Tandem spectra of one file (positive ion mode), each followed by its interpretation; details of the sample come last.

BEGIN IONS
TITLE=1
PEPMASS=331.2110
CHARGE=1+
111.044 100
129.054 79 C6H9O3+
101.060 78 C5H9O2+
167.143 46 C11H19O+
149.132 44 C11H17+
147.065 43 C6H11O4+
185.153 41
83.049 15 C5H7O+
295.190 15 C17H27O4+ loss of 2 H2O
55.054 14 C4H7+
83.085 14 C6H11+
69.070 10 C5H9+
93.070 7 C7H9+
81.070 7 C6H9+
END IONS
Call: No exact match. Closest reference: 3-hydroxyundecanoyl glutamic acid, CCCCCCCCC(O)CC(=O)NC(CCC(=O)O)C(=O)O ([M+H]+ 332.2068), shifted by -0.9952 (+CH -N). So [M+H]+ of C17H30O6. The formula is firmer than the structure. Eluted at 5.4 min.

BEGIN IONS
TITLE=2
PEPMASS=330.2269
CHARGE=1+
128.070 100 C6H10NO2+
111.044 40 C6H7O2+
100.076 37 C5H10NO+
312.216 29 C17H30NO4+ loss of H2O
123.080 24 C8H11O+
129.054 16 C6H9O3+
184.169 16 C11H22NO+
149.132 15 C11H17+
101.060 14 C5H9O2+
141.091 14 C8H13O2+
167.143 13 C11H19O+
95.085 12 C7H11+
81.070 12 C6H9+
147.065 11 C6H11O4+
END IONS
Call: Likely formula C17H31NO5 ([M+H]+, ion C17H32NO5+). Eluted at 4.9 min.

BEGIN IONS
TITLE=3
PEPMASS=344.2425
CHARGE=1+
240.232 100 C15H30NO+
241.235 25
128.070 19
326.232 9 C18H32NO4+ loss of H2O
111.044 8 C6H7O2+
212.201 8 C13H26NO+
100.076 7
95.085 7 C7H11+
81.070 6 C6H9+
198.185 5 C12H24NO+
83.085 4 C6H11+
97.101 4 C7H13+
109.101 4
69.070 4
END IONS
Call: Ion formula C18H34NO5+; adduct and structure open. Eluted at 5.3 min.

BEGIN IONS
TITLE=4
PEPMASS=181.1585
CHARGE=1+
181.158 100 precursor
163.148 70 C12H19+ loss of H2O
81.070 42 C6H9+
83.085 41 C6H11+ loss of C6H10O
121.101 35 C9H13+ loss of C3H8O
107.085 26 C8H11+ loss of C4H10O
97.101 26 C7H13+ loss of C5H8O
95.085 26 C7H11+ loss of C5H10O
55.055 16 C4H7+
69.070 16 C5H9+
93.070 15 C7H9+ loss of C5H12O
67.054 13 C5H7+
111.080 11 C7H11O+ loss of C5H10
97.065 10 C6H9O+ loss of C6H12
END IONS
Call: Ion formula C12H21O+; adduct and structure open. Eluted at 5.5 min.

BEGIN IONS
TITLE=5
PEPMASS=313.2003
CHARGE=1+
111.044 100 C6H7O2+
101.060 81 C5H9O2+
129.054 65 C6H9O3+
149.132 42 C11H17+
167.143 34 C11H19O+
147.065 33 C6H11O4+
83.085 23 C6H11+
55.054 22 C4H7+
83.049 22 C5H7O+
69.070 17 C5H9+
81.070 16 C6H9+
91.054 15 C7H7+
95.085 14 C7H11+
93.070 14 C7H9+
END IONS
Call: Ion formula C17H29O5+; adduct and structure open. Eluted at 5.4 min.

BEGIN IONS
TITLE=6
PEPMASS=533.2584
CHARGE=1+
415.232 100 C21H35O8+
227.127 78 C12H19O4+
189.112 75 C9H17O4+
125.096 75 C8H13O+
97.101 47 C7H13+
345.154 38 C16H25O8+
245.138 23 C12H21O5+
83.085 22 C6H11+
397.221 22 C21H33O7+
171.101 14 C9H15O3+
213.111 13 C11H17O4+
107.085 13 C8H11+
175.096 12 C8H15O4+
416.235 12
END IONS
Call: C25H41O12+ fits the precursor and fragments; [M+H]+ of C25H40O12. Structure not assigned. Eluted at 5.0 min.

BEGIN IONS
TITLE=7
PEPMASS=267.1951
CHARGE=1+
267.195 100 precursor
249.185 53 C16H25O2+ loss of H2O
81.070 20 C6H9+
95.085 20 C7H11+
239.200 15
123.080 13 C8H11O+
71.049 12 C4H7O+
98.984 12
109.101 11 C8H13+
121.101 11 C9H13+
107.085 10 C8H11+
85.065 10
69.070 9 C5H9+
109.065 9 C7H9O+
END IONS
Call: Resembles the [M+H-2H2O]+ spectrum of FA 18:2;O3 (m/z 293.2111); the precursor differs by -C2H2. Ion formula C16H27O3+. Treat the relationship as a lead only. Eluted at 5.4 min.

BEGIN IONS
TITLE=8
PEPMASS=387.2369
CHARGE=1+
189.112 100 C9H17O4+
125.096 81 C8H13O+
97.101 58 C7H13+
283.246 33
387.239 29 precursor
83.085 24 C6H11+
55.054 20 C4H7+
107.085 18 C8H11+
153.091 14 C9H13O2+
171.101 14 C9H15O3+
67.054 13 C5H7+
143.106 13 C8H15O2+
81.070 12 C6H9+
69.070 9 C5H9+
END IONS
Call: The ion is best explained as C20H35O7+. Eluted at 5.0 min.

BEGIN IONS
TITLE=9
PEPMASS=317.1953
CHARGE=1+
175.096 100 C8H15O4+
83.085 58 C6H11+
111.080 40 C7H11O+
129.091 37 C7H13O2+
157.086 28 C8H13O3+
125.096 21 C8H13O+
189.112 17 C9H17O4+
97.101 15 C7H13+
69.070 10 C5H9+
55.054 9 C4H7+
143.106 8 C8H15O2+
139.075 8 C8H11O2+
91.054 7 C7H7+
299.185 5 C16H27O5+ loss of H2O
END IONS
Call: Likely formula C16H28O6 ([M+H]+, ion C16H29O6+). Eluted at 4.9 min.
Structure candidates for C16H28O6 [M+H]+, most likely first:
O=C(O)CCCCCCCOC(=O)CCCCCCC(=O)O (in silico), p=0.14
CCC(CCCC(=O)O)COC(=O)CCCCCCC(=O)O (in silico), p=0.04
none of these, p=0.82

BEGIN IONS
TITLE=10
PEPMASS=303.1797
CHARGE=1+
113.059 100 C6H9O2+
167.143 84 C11H19O+
149.132 81 C11H17+
185.153 36 C11H21O2+
83.085 32 C6H11+
69.070 31 C5H9+
115.039 30 C5H7O3+
153.127 28 C10H17O+
81.070 26 C6H9+
101.023 25 C4H5O3+
95.085 24 C7H11+
121.101 24 C9H13+
109.101 23 C8H13+
135.117 21 C10H15+
END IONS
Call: Likely formula C15H26O6 ([M+H]+, ion C15H27O6+). Class: Fatty Acyls. Eluted at 5.0 min.

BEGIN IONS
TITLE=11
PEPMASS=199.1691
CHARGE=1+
163.148 100 C12H19+ loss of 2 H2O
83.085 82 C6H11+
97.101 59 C7H13+
107.085 57 C8H11+ loss of C4H12O2
69.070 56 C5H9+
81.070 49 C6H9+
125.002 44
158.154 42
181.159 41 C12H21O+ loss of H2O
121.101 40 C9H13+ loss of C3H10O2
95.085 39 C7H11+
57.070 37 C4H9+
97.065 34 C6H9O+
55.054 33 C4H7+
END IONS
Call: Ion formula C12H23O2+; adduct and structure open. Eluted at 5.5 min.
Structure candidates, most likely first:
5-Dodecanolide, CCCCCCCC1CCCC(=O)O1 as [M+H]+, p=0.09
3-hydroxylauric acid, CCCCCCCCCC(O)CC(=O)O as [M+H-H2O]+, p=0.06
12-Hydroxy lauric acid, O=C(O)CCCCCCCCCCCO as [M+H-H2O]+, p=0.04
none of these, p=0.81

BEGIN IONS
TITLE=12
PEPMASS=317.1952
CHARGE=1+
163.148 100 C12H19+
181.158 90 C12H21O+
199.169 40 C12H23O2+
83.085 34 C6H11+
101.023 34 C4H5O3+
81.070 29 C6H9+
97.101 29 C7H13+
107.085 25 C8H11+
183.174 22 C12H23O+
95.085 21 C7H11+
69.070 20 C5H9+
121.101 19 C9H13+
125.096 17 C8H13O+
111.080 15 C7H11O+
END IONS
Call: Likely formula C16H28O6 ([M+H]+, ion C16H29O6+). Class: Fatty Acyls. Eluted at 5.3 min.
Structure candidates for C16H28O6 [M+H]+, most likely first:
12-(3-carboxypropanoyloxy)dodecanoic acid, O=C(O)CCCCCCCCCCCOC(=O)CCC(=O)O, p=0.20
none of these, p=0.80

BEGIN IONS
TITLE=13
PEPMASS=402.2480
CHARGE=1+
186.076 100 C8H12NO4+
158.081 68 C7H12NO3+
140.070 66 C7H10NO2+
111.044 64 C6H7O2+
129.054 61 C6H9O3+
373.091 52
101.060 50 C5H9O2+
168.065 49 C8H10NO3+
147.065 44 C6H11O4+
199.169 42 C12H23O2+
327.216 40 C18H31O5+ loss of C2H5NO2
384.237 34 C20H34NO6+ loss of H2O
83.085 27 C6H11+
181.158 26 C12H21O+
END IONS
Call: Likely formula C20H35NO7 ([M+H]+, ion C20H36NO7+). Class: Carboxylic acids and derivatives. Eluted at 5.2 min.

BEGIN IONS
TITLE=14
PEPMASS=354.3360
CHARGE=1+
155.143 100 C10H19O+
354.336 74 precursor
111.080 15 C7H11O+
200.201 14 C12H26NO+
99.080 6 C6H11O+
71.049 6 C4H7O+
156.146 6
95.085 5 C7H11+
169.122 4 C10H17O2+
71.085 4
113.096 4
81.070 3
85.101 3
END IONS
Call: Ion formula probably C22H44NO2+. Eluted at 5.3 min.

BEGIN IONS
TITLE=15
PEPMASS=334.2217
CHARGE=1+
175.096 100 C8H15O4+
129.091 71 C7H13O2+
83.085 44 C6H11+
189.112 34 C9H17O4+
111.080 32 C7H11O+
299.185 24 C16H27O5+ loss of H2O + NH3
125.096 22 C8H13O+
157.086 18 C8H13O3+
97.101 13 C7H13+
69.070 9 C5H9+
143.106 9 C8H15O2+
298.274 8
143.070 8 C7H11O3+
55.054 8 C4H7+
END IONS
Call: Likely formula C16H28O6 ([M+NH4]+, ion C16H32NO6+). Eluted at 5.0 min.

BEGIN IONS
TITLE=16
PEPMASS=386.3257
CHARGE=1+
386.326 100 precursor
284.258 35 C17H34NO2+
298.274 15 C18H36NO2+ loss of C4H8O2
113.060 13 C6H9O2+
71.049 11 C4H7O+
314.305 6 C19H40NO2+ loss of C3H4O2
101.060 6 C5H9O2+
111.044 5 C6H7O2+
125.096 5 C8H13O+
97.101 5 C7H13+
128.070 4 C6H10NO2+
83.085 4 C6H11+
131.070 4 C6H11O3+
129.054 3 C6H9O3+
END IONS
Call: Ion formula probably C22H44NO4+. Eluted at 5.5 min.

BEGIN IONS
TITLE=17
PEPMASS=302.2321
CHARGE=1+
203.179 100 C15H23+ loss of CH9NO4
249.184 64 C16H25O2+ loss of 2 H2O + NH3
121.101 63 C9H13+
95.085 58 C7H11+
153.127 50 C10H17O+
115.039 49 C5H7O3+
125.096 48 C8H13O+
135.117 45 C10H15+
81.070 43 C6H9+
203.127 40 C10H19O4+ loss of C6H13N
109.101 39 C8H13+
107.085 34 C8H11+
69.070 33 C5H9+
83.085 31 C6H11+
END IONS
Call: Ion formula C16H32NO4+; adduct and structure open. Eluted at 5.0 min.

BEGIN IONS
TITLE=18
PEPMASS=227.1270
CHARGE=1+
227.127 100 precursor
125.096 37 C8H13O+
97.101 30 C7H13+
189.112 25 C9H17O4+ loss of C3H2
83.085 15 C6H11+
95.085 15 C7H11+
109.101 15 C8H13+
107.085 15 C8H11+
67.054 14 C5H7+
81.070 12 C6H9+
55.054 10 C4H7+
167.070 9 C9H11O3+ loss of C3H8O
69.070 8 C5H9+
58.065 8
END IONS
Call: Ion formula C12H19O4+; adduct and structure open. May be an in-source fragment. Eluted at 5.1 min.

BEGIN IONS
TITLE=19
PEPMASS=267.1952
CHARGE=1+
267.195 100 precursor
81.070 27 C6H9+
95.085 25 C7H11+
249.184 16 C16H25O2+ loss of H2O
147.117 14 C11H15+
121.101 14 C9H13+
137.132 14 C10H17+
239.200 14 C15H27O2+ loss of CO
107.085 12 C8H11+
69.070 11 C5H9+
109.101 11 C8H13+
85.065 10 C5H9O+
93.070 10 C7H9+
67.054 10 C5H7+
END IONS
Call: Ion formula C16H27O3+; adduct and structure open. Eluted at 5.2 min.

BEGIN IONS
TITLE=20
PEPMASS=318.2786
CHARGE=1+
318.278 100 precursor
91.054 38 C7H7+
226.216 27 C14H28NO+ loss of C7H8
58.065 10 C3H8N+
143.070 4
175.096 3
83.085 2 C6H11+
227.220 2
69.070 2 C5H9+
125.060 2
129.091 1
161.081 1
111.080 1
92.057 1
END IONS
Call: Likely formula C21H36NO ([M]+, ion C21H36NO+). Class: Benzene and substituted derivatives. Eluted at 5.0 min.
Structure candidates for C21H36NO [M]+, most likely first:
CC(=O)CCCCCCCCCC[N+](C)(C)Cc1ccccc1 (in silico), p=0.23
none of these, p=0.77

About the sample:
Source given for the study: built environment
MS platform: Q Exactive
Study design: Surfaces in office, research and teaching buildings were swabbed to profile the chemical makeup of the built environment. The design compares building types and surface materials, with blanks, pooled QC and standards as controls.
Material: metal surface swab
Extract: 50% ethanol
Surface location: stair_handrail
Method: C18 positive ESI Q Exactive Plus
Setting: research building
Study: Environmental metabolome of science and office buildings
